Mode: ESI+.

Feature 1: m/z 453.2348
(86.0966,999) <C5H12N+>
(136.0758,721) <C8H10NO+>
(157.1338,105) <C8H17N2O+>
(162.0921,23)
(185.1288,65) <C9H17N2O2+>
(201.1232,82) <C9H17N2O3+>
(207.1129,684) <C11H15N2O2+>
(219.1343,444) <C9H19N2O4+>
(235.1079,786) <C12H15N2O3+>
(272.1599,29)
(287.0915,27)
(303.1687,42)
(348.1927,104) <C18H26N3O4+>
(435.2245,25)
(453.2316,38) <C21H33N4O7+ (precursor)>
-> Ion C21H33N4O7+, likely [M+H]+ of C21H32N4O7; structure open. Likely class: Polypeptides. Retention time: 110 s.

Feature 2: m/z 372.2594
(87.0443,29)
(89.0598,924) <C4H9O2+>
(103.0392,21)
(133.0860,990) <C6H13O3+>
(138.0221,21)
(177.1123,284) <C8H17O4+>
(195.1239,25)
(208.0582,47)
(221.1389,59)
(239.1495,68) <C10H23O6+>
(283.1749,65) <C12H27O7+ (loss of C4H11NO)>
(298.0894,43)
(304.1137,25)
(327.2013,999) <C14H31O8+ (loss of C2H7N)>
(331.0366,30)
(372.2597,159) <C16H38NO8+ (precursor)>
-> Ion C16H38NO8+, likely [M+NH4]+ of C16H34O8; structure open. Retention time: 111 s.
Ranked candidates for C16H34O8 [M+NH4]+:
- CCOCCOCCOCCOCCOCCOCCOCCO, p=0.20
- not listed, p=0.80

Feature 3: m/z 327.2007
(87.0441,25)
(89.0598,999) <C4H9O2+>
(130.0652,84)
(133.0860,610) <C6H13O3+>
(144.0807,28)
(172.0757,73)
(177.1123,123) <C8H17O4+>
(190.0864,180)
(221.1392,20)
(283.1753,21)
(327.2043,103) <C14H31O8+ (precursor)>
-> The ion is C14H31O8+. Likely class: Organooxygen compounds. May be an in-source fragment of scan 2. Retention time: 111 s.

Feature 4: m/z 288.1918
(86.0966,381) <C5H12N+>
(118.0863,39)
(129.1023,999) <C6H13N2O+>
(130.0652,245) <C9H8N+>
(132.1020,137) <C6H14NO2+>
(143.1179,61) <C7H15N2O+>
(157.0974,259) <C7H13N2O2+>
(171.1131,67) <C8H15N2O2+>
(175.1077,57) <C7H15N2O3+>
(288.1934,30) <C13H26N3O4+ (precursor)>
-> Ion C13H26N3O4+, likely [M+H]+ of C13H25N3O4; structure open. Retention time: 112 s.
Ranked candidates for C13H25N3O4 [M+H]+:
- Gly-Val-Leu, CC(C)CC(NC(=O)C(NC(=O)CN)C(C)C)C(=O)O, p=0.10
- Gly-Leu-Val, CC(C)CC(NC(=O)CN)C(=O)NC(C(=O)O)C(C)C, p=0.08
- Leu-Gly-Val, CC(C)CC(N)C(=O)NCC(=O)NC(C(=O)O)C(C)C, p=0.07
- Gly-Ile-Val, CCC(C)C(NC(=O)CN)C(=O)NC(C(=O)O)C(C)C, p=0.06
- Gly-Val-Ile, CCC(C)C(NC(=O)C(NC(=O)CN)C(C)C)C(=O)O, p=0.05
- not listed, p=0.64

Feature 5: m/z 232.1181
(83.0607,46)
(84.0810,366) <C5H10N+>
(85.0650,290) <C5H9O+>
(102.0914,97) <C5H12NO+>
(113.0596,28)
(126.0914,380) <C7H12NO+>
(130.0863,699) <C6H12NO2+>
(144.1019,118) <C7H14NO2+ (loss of C3H4O3)>
(154.0865,37)
(172.0970,999) <C8H14NO3+ (loss of C2H4O2)>
(172.1330,30)
(182.1010,46)
(186.1129,73) <C9H16NO3+ (loss of CH2O2)>
(186.1491,59)
(232.1165,217) <C10H18NO5+ (precursor)>
-> Ion C10H18NO5+, likely [M+H]+ of C10H17NO5; structure open. Likely class: Carboxylic acids and derivatives. Retention time: 112 s.
Ranked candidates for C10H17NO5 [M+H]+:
- 2-acetamidooctanedioic acid, CC(=O)NC(CCCCCC(=O)O)C(=O)O, p=0.05
- CC(=O)NC(CC(C)COC(C)=O)C(=O)O (in silico), p=0.05
- CC(=O)NC(CCCCOC(C)=O)C(=O)O (in silico), p=0.04
- not listed, p=0.86

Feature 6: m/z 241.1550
(82.0653,65) <C5H8N+>
(100.0758,582) <C5H10NO+>
(111.0441,346) <C6H7O2+>
(128.0707,999) <C6H10NO2+>
(178.1228,86) <C11H16NO+ (loss of CH5NO2)>
(206.1177,160) <C12H16NO2+ (loss of H2O + NH3)>
(223.1445,54) <C12H19N2O2+ (loss of H2O)>
(224.1284,114) <C12H18NO3+ (loss of NH3)>
-> The ion is C12H21N2O3+. Retention time: 113 s.

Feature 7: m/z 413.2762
(86.0966,211) <C5H12N+>
(171.1498,21)
(187.1078,999) <C8H15N2O3+>
(199.1804,79) <C11H23N2O+>
(215.1395,175) <C10H19N2O3+>
(227.1755,25)
-> Ion C20H37N4O5+, likely [M+H]+ of C20H36N4O5; structure open. Likely class: Polypeptides. Retention time: 114 s.

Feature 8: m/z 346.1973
(86.0966,287) <C5H12N+>
(88.0393,49) <C3H6NO2+>
(118.0863,39)
(127.0870,76) <C6H11N2O+>
(132.1020,68) <C6H14NO2+>
(141.1025,65) <C7H13N2O+>
(142.0865,102) <C7H12NO2+>
(156.1022,44) <C8H14NO2+>
(157.0475,37)
(169.0973,62) <C8H13N2O2+>
(170.0814,27)
(183.1132,59) <C9H15N2O2+>
(187.1078,999) <C8H15N2O3+>
(201.1234,663) <C9H17N2O3+>
(215.1032,232) <C9H15N2O4+>
(229.1186,119) <C10H17N2O4+>
-> Ion C15H28N3O6+, likely [M+H]+ of C15H27N3O6; structure open. Likely class: Polypeptides. Retention time: 115 s.
Ranked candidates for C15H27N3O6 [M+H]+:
- Val-Asp-Ile, CCC(C)C(NC(=O)C(CC(=O)O)NC(=O)C(N)C(C)C)C(=O)O, p=0.06
- Asp-Val-Ile, CCC(C)C(NC(=O)C(NC(=O)C(N)CC(=O)O)C(C)C)C(=O)O, p=0.04
- Leu-Asp-Val, CC(C)CC(N)C(=O)NC(CC(=O)O)C(=O)NC(C(=O)O)C(C)C, p=0.04
- Val-Asp-Leu, CC(C)CC(NC(=O)C(CC(=O)O)NC(=O)C(N)C(C)C)C(=O)O, p=0.03
- Asp-Val-Leu, CC(C)CC(NC(=O)C(NC(=O)C(N)CC(=O)O)C(C)C)C(=O)O, p=0.03
- not listed, p=0.80

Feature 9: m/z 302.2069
(86.0966,439) <C5H12N+>
(131.1180,77) <C6H15N2O+>
(132.1020,430) <C6H14NO2+>
(143.1180,999) <C7H15N2O+>
(157.1338,112) <C8H17N2O+>
(171.1130,928) <C8H15N2O2+>
(172.0603,21)
(185.1286,54) <C9H17N2O2+>
(203.1392,557) <C9H19N2O3+ (loss of C5H9NO)>
(302.2079,50) <C14H28N3O4+ (precursor)>
-> Ion C14H28N3O4+, likely [M+H]+ of C14H27N3O4; structure open. Likely class: Polypeptides. Retention time: 116 s.
Ranked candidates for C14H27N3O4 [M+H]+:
- Val-Ala-Ile, CCC(C)C(NC(=O)C(C)NC(=O)C(N)C(C)C)C(=O)O, p=0.12
- Val-Ala-Leu, CC(C)CC(NC(=O)C(C)NC(=O)C(N)C(C)C)C(=O)O, p=0.09
- not listed, p=0.79

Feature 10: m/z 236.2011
(91.0543,413) <C7H7+>
(144.1384,192) <C8H18NO+ (loss of C7H8)>
(236.2010,999) <C15H26NO+ (precursor)>
-> Ion C15H26NO+, likely [M+H]+ of C15H25NO; structure open. Likely class: Benzene and substituted derivatives. Retention time: 116 s.
Ranked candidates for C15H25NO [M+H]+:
- 8-(benzylamino)octan-1-ol, OCCCCCCCCNCc1ccccc1, p=0.16
- not listed, p=0.84

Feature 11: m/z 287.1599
(126.0914,123) <C7H12NO+>
(140.1435,50) <C9H18N+>
(142.0864,160) <C7H12NO2+>
(154.0864,999) <C8H12NO2+>
(211.1444,37)
(241.1545,27)
(287.1604,359) <C13H23N2O5+ (precursor)>
-> Ion C13H23N2O5+, likely [M+H]+ of C13H22N2O5; structure open. Retention time: 117 s.

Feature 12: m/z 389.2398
(86.0966,489) <C5H12N+>
(87.0555,43) <C3H7N2O+>
(89.0598,39)
(118.0864,158) <C5H12NO2+>
(128.1069,64) <C7H14NO+>
(133.0859,24)
(143.1182,131) <C7H15N2O+>
(171.1133,50) <C8H15N2O2+>
(173.1287,999) <C8H17N2O2+>
(185.1291,29)
(189.1236,395) <C8H17N2O3+>
(201.1234,401) <C9H17N2O3+>
(219.1326,31)
(272.1609,105) <C12H22N3O4+>
(325.1165,28)
-> Ion C17H33N4O6+, likely [M+H]+ of C17H32N4O6; structure open. Likely class: Polypeptides. Retention time: 117 s.
Ranked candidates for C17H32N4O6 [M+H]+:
- CC(C)CC(NC(=O)C(N)CO)C(=O)NC(CC(C)C)C(=O)NCC(=O)O (in silico), p=0.12
- CCC(C)C(NC(=O)C(N)CO)C(=O)NC(CC(C)C)C(=O)NCC(=O)O (in silico), p=0.03
- not listed, p=0.85

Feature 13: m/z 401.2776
(84.0809,35)
(86.0966,717) <C5H12N+>
(126.0916,48) <C7H12NO+>
(171.1493,95) <C9H19N2O+>
(185.1650,999) <C10H21N2O+>
(189.1236,830) <C8H17N2O3+>
(192.1021,62) <C11H14NO2+>
(199.1446,64) <C10H19N2O2+>
(213.1600,819) <C11H21N2O2+>
(252.1337,32)
(288.2019,45)
(312.2275,102) <C16H30N3O3+ (loss of C3H7NO2)>
(401.2835,68)
-> Ion C19H37N4O5+, likely [M+H]+ of C19H36N4O5; structure open. Likely class: Polypeptides. Retention time: 118 s.

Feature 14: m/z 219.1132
(120.0809,999) <C8H10N+ (loss of C4H5NO2)>
(128.0581,30)
(146.0965,108) <C10H12N+ (loss of C2H3NO2)>
(174.0915,70) <C11H12NO+ (loss of CH3NO)>
(191.1180,138) <C11H15N2O+ (loss of CO)>
(219.1131,258) <C12H15N2O2+ (precursor)>
-> The ion is C12H15N2O2+. Retention time: 119 s.
Ranked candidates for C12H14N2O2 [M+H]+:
- Cyclo(L-Phe-Ala), CC1NC(=O)C(Cc2ccccc2)NC1=O, p=0.46
- not listed, p=0.54

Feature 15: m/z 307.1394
(144.1021,23)
(164.0819,147) <C8H10N3O+>
(182.0925,117) <C8H12N3O2+>
(194.0813,54) <C10H12NO3+>
(194.1542,32)
(204.0768,28)
(206.0927,23)
(224.1033,24)
(232.0717,125) <C11H10N3O3+ (loss of C3H9NO)>
(250.0823,999) <C11H12N3O4+ (loss of C3H7N)>
(262.1176,31)
(290.1132,490) <C14H16N3O4+ (loss of NH3)>
(307.1382,72) <C14H19N4O4+ (precursor)>
-> Ion C14H19N4O4+, likely [M+H]+ of C14H18N4O4; structure open. Retention time: 120 s.

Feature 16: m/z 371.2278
(87.0442,36)
(89.0598,999) <C4H9O2+>
(91.0575,37)
(107.0699,22)
(133.0860,600) <C6H13O3+>
(177.1124,142) <C8H17O4+>
(285.0101,32)
(355.0727,23)
(371.2310,63) <C16H35O9+ (precursor)>
-> The ion is C16H35O9+. Likely class: Organooxygen compounds. Retention time: 121 s.

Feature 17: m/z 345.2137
(86.0966,420) <C5H12N+>
(118.0863,145) <C5H12NO2+>
(129.1023,393) <C6H13N2O+>
(143.1180,999) <C7H15N2O+>
(157.0974,65) <C7H13N2O2+>
(171.1130,374) <C8H15N2O2+>
(175.1079,640) <C7H15N2O3+>
(228.1345,95) <C10H18N3O3+>
(298.1757,59) <C14H24N3O4+ (loss of CH5NO)>
(327.2025,167) <C15H27N4O4+ (loss of H2O)>
-> Ion C15H29N4O5+, likely [M+H]+ of C15H28N4O5; structure open. Likely class: Polypeptides. Retention time: 121 s.
Ranked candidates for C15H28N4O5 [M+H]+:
- CCC(C)C(NC(=O)CN)C(=O)NCC(=O)NC(C(=O)O)C(C)C (in silico), p=0.06
- CC(C)CC(NC(=O)CN)C(=O)NCC(=O)NC(C(=O)O)C(C)C (in silico), p=0.06
- not listed, p=0.88

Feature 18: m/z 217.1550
(90.0551,141) <C3H8NO2+>
(115.0867,160) <C5H11N2O+>
(143.0817,71) <C6H11N2O2+ (loss of C4H10O)>
(146.1177,999) <C7H16NO2+ (loss of C3H5NO)>
(155.0705,31)
(173.0811,26)
(217.1548,53) <C10H21N2O3+ (precursor)>
-> Ion C10H21N2O3+, likely [M+H]+ of C10H20N2O3; structure open. Likely class: Carboxylic acids and derivatives. Retention time: 122 s.
Ranked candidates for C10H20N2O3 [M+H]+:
- CCCCOC(=O)C(C)NC(=O)C(C)N (in silico), p=0.14
- CC(C)COC(=O)C(C)NC(=O)C(C)N, p=0.10
- not listed, p=0.76

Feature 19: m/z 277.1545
(86.0966,274) <C5H12N+>
(91.0543,31) <C7H7+>
(107.0492,245) <C7H7O+>
(114.0915,53) <C6H12NO+>
(119.0493,39) <C8H7O+>
(121.0651,43) <C8H9O+>
(136.0758,999) <C8H10NO+>
(140.1069,35)
(147.0445,25) <C9H7O2+>
(171.1129,194) <C8H15N2O2+>
(204.1384,112) <C13H18NO+ (loss of C2H3NO2)>
(232.1335,85) <C14H18NO2+ (loss of CH3NO)>
(235.1692,35)
(249.1599,193) <C14H21N2O2+ (loss of CO)>
(277.1541,529) <C15H21N2O3+ (precursor)>
-> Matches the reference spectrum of Cyclo(Tyr-Leu). Formula C15H20N2O3, ion [M+H]+, structure CC(C)CC1NC(=O)C(Cc2ccc(O)cc2)NC1=O. No standard was run, so an isomer is possible. Retention time: 122 s.

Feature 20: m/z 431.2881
(86.0966,999) <C5H12N+>
(90.9766,25)
(148.0604,27)
(185.1650,442) <C10H21N2O+>
(199.1811,63) <C11H23N2O+>
(213.1238,34)
(213.1599,475) <C11H21N2O2+>
(219.1343,304) <C9H19N2O4+>
(227.1757,29)
(326.2434,46) <C17H32N3O3+>
-> Ion C20H39N4O6+, likely [M+H]+ of C20H38N4O6; structure open. Likely class: Polypeptides. Retention time: 123 s.

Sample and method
Source: Amycolatopsis
Instrument: Q-Exactive
Study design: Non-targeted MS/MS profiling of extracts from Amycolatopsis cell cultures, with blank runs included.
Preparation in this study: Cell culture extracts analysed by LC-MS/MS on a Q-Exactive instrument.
Material: cell culture extract
Method: Q-Exactive LC-MS/MS
Project: Amycolatopsis Extracts
